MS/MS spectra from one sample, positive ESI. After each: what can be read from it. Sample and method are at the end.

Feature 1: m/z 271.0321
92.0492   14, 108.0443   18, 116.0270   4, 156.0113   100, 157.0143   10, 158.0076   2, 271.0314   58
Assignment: Level 2: sulfamethizole | C9H10N4O2S2 | [M+H]+ | Cc1nnc(NS(=O)(=O)c2ccc(N)cc2)s1 A positional isomer or stereoisomer could give the same spectrum. Belongs to Benzene and substituted derivatives. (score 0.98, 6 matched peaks). It comes off at 2.6 min.
Peak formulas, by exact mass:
- 92.0492 C6H6N+
- 108.0443 C6H6NO+
- 116.0270 C3H6N3S+
- 156.0113 C6H6NO2S+
- 271.0314 C9H11N4O2S2+ (precursor)

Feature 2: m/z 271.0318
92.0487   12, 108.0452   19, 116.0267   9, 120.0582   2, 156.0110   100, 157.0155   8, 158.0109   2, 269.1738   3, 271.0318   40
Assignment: [M+H]+ of sulfamethizole (C9H10N4O2S2); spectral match. Cc1nnc(NS(=O)(=O)c2ccc(N)cc2)s1. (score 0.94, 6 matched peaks). It comes off at 2.5 min.
Peak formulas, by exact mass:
- 92.0487 C6H6N+
- 108.0452 C6H6NO+
- 116.0267 C3H6N3S+
- 156.0110 C6H6NO2S+
- 271.0318 C9H11N4O2S2+ (precursor)

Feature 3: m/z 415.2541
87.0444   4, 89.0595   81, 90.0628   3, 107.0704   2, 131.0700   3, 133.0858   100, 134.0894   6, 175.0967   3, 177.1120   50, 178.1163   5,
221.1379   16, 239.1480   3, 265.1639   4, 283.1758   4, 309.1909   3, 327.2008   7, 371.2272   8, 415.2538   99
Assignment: Putatively Nonaethylene glycol (C18H38O10, [M+H]+): C(COCCOCCO)OCCOCCOCCOCCOCCOCCO Isomers are not excluded. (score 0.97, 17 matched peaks). It comes off at 2.6 min.
Peak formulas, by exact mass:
- 87.0444 C4H7O2+
- 89.0595 C4H9O2+
- 107.0704 C4H11O3+
- 131.0700 C6H11O3+
- 175.0967 C8H15O4+
- 177.1120 C8H17O4+
- 221.1379 C10H21O5+
- 239.1480 C10H23O6+
- 265.1639 C12H25O6+
- 283.1758 C12H27O7+
- 309.1909 C14H29O7+
- 327.2008 C14H31O8+ loss of C4H8O2
- 371.2272 C16H35O9+ loss of C2H4O
- 415.2538 C18H39O10+ (precursor)

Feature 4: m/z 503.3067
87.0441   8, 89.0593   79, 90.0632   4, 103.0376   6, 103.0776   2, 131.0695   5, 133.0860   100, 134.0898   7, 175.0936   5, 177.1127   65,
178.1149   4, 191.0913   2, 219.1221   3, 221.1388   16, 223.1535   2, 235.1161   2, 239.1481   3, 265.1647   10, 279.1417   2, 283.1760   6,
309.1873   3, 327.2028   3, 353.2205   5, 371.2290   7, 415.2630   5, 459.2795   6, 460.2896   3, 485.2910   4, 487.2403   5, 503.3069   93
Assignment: C22H46O12, [M+H]+: undecaethylene glycol or an isomer (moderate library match). OCCOCCOCCOCCOCCOCCOCCOCCOCCOCCOCCO. (Organooxygen compounds). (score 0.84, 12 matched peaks). It comes off at 2.8 min.
Peak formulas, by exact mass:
- 87.0441 C4H7O2+
- 89.0593 C4H9O2+
- 131.0695 C6H11O3+
- 177.1127 C8H17O4+
- 221.1388 C10H21O5+
- 239.1481 C10H23O6+
- 265.1647 C12H25O6+
- 283.1760 C12H27O7+
- 503.3069 C22H47O12+ (precursor)

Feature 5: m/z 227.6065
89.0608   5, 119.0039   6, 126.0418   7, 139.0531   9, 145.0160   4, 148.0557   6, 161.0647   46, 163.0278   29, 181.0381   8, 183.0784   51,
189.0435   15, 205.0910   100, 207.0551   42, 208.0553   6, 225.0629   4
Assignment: Unknown. It comes off at 2.6 min.

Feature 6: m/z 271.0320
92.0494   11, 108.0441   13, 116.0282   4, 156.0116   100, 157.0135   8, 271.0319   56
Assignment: C9H10N4O2S2, seen as [M+H]+. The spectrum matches sulfamethizole, Cc1nnc(NS(=O)(=O)c2ccc(N)cc2)s1 (MSI level 2). Compound class: Benzenoids / Benzene and substituted derivatives. It comes off at 2.6 min.
Peak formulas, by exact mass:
- 92.0494 C6H6N+
- 108.0441 C6H6NO+
- 116.0282 C3H6N3S+
- 156.0116 C6H6NO2S+
- 271.0319 C9H11N4O2S2+ (precursor)

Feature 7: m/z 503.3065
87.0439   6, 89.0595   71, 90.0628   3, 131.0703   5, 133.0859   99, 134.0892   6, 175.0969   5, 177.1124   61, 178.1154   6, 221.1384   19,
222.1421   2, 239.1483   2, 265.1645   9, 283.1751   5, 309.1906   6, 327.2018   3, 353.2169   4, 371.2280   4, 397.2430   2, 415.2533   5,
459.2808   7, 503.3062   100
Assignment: Level 2: undecaethylene glycol | C22H46O12 | [M+H]+ | C(COCCOCCOCCOCCOCCOCCOCCOCCO)OCCOCCO. Class: Organic oxygen compounds > Organooxygen compounds. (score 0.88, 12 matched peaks). It comes off at 2.8 min.
Peak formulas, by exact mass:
- 87.0439 C4H7O2+
- 89.0595 C4H9O2+
- 131.0703 C6H11O3+
- 175.0969 C8H15O4+
- 177.1124 C8H17O4+
- 221.1384 C10H21O5+
- 239.1483 C10H23O6+
- 265.1645 C12H25O6+
- 283.1751 C12H27O7+
- 327.2018 C14H31O8+
- 459.2808 C20H43O11+ loss of C2H4O
- 503.3062 C22H47O12+ (precursor)

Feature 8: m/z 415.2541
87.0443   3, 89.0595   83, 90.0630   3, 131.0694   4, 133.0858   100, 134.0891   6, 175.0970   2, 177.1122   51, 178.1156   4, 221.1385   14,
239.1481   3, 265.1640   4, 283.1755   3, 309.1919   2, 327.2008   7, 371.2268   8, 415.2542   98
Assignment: Neutral formula C18H38O10 ([M+H]+); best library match Nonaethylene glycol, SMILES O(CCOCCOCCOCCO)CCOCCOCCOCCOCCO. It comes off at 2.7 min.
Peak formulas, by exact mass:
- 87.0443 C4H7O2+
- 89.0595 C4H9O2+
- 131.0694 C6H11O3+
- 175.0970 C8H15O4+
- 177.1122 C8H17O4+
- 221.1385 C10H21O5+
- 239.1481 C10H23O6+
- 265.1640 C12H25O6+
- 283.1755 C12H27O7+
- 309.1919 C14H29O7+
- 327.2008 C14H31O8+ loss of C4H8O2
- 371.2268 C16H35O9+ loss of C2H4O
- 415.2542 C18H39O10+ (precursor)

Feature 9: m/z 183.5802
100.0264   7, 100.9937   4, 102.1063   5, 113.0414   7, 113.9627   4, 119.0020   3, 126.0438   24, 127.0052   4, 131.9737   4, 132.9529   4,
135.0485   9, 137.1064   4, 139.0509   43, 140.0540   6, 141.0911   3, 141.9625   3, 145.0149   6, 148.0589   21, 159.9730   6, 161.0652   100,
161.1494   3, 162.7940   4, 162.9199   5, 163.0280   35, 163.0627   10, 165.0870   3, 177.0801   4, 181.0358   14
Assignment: Unassigned. It comes off at 2.4 min.

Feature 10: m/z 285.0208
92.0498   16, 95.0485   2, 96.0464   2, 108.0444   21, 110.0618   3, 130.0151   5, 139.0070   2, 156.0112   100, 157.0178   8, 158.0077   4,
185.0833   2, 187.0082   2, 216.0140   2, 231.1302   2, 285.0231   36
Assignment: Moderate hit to Sulfachloropyridazine, Nc1ccc(S(=O)(=O)Nc2ccc(Cl)nn2)cc1; C10H9ClN4O2S as [M+H]+. The formula is firmer than the structure. Could also be Sulfaclozine (Nc1ccc(S(=O)(=O)Nc2cncc(Cl)n2)cc1). Belongs to Benzenoids > Benzene and substituted derivatives. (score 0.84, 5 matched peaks). It comes off at 2.8 min.
Peak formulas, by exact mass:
- 92.0498 C6H6N+
- 108.0444 C6H6NO+
- 156.0112 C6H6NO2S+
- 285.0231 C10H10ClN4O2S+ (precursor)

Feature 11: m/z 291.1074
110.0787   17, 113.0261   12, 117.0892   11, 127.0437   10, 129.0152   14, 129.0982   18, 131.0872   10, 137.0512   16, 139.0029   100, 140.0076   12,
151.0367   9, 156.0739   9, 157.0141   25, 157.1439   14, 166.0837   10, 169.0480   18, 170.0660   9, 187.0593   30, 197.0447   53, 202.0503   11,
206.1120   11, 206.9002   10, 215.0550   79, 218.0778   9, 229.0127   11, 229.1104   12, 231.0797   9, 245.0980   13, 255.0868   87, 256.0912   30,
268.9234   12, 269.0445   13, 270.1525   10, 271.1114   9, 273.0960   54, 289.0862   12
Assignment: Composition C12H19O8+; not identified further. (p = 0.96). It comes off at 2.0 min.
Peak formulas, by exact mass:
- 187.0593 C8H11O5+
- 197.0447 C9H9O5+ loss of C3H10O3
- 215.0550 C9H11O6+ loss of C3H8O2
- 255.0868 C12H15O6+ loss of 2 H2O
- 273.0960 C12H17O7+ loss of H2O
Candidates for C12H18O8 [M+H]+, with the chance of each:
- CC1(C)OC(C(=O)O)C(C2OC(C)(C)OC2C(=O)O)O1 (0.14)
- something else (0.86)

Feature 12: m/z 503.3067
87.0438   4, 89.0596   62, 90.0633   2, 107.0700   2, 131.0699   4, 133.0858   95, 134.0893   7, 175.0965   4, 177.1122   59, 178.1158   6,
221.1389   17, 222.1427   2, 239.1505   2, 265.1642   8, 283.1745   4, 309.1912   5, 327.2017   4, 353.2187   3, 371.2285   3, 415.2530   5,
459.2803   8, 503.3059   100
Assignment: Neutral formula C22H46O12 ([M+H]+); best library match undecaethylene glycol, SMILES OCCOCCOCCOCCOCCOCCOCCOCCOCCOCCOCCO. Regioisomers cannot be ruled out by MS2. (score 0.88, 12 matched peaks). It comes off at 2.9 min.
Peak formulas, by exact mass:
- 87.0438 C4H7O2+
- 89.0596 C4H9O2+
- 107.0700 C4H11O3+
- 131.0699 C6H11O3+
- 175.0965 C8H15O4+
- 177.1122 C8H17O4+
- 221.1389 C10H21O5+
- 265.1642 C12H25O6+
- 283.1745 C12H27O7+
- 327.2017 C14H31O8+
- 459.2803 C20H43O11+ loss of C2H4O
- 503.3059 C22H47O12+ (precursor)

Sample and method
Source: Homo sapiens
Instrument: maXis
Preparation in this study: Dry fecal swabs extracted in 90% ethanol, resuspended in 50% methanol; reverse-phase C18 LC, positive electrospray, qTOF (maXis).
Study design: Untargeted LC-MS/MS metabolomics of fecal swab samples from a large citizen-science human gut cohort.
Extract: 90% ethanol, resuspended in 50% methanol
Material: feces
Data set: AmericanGut3K dataset
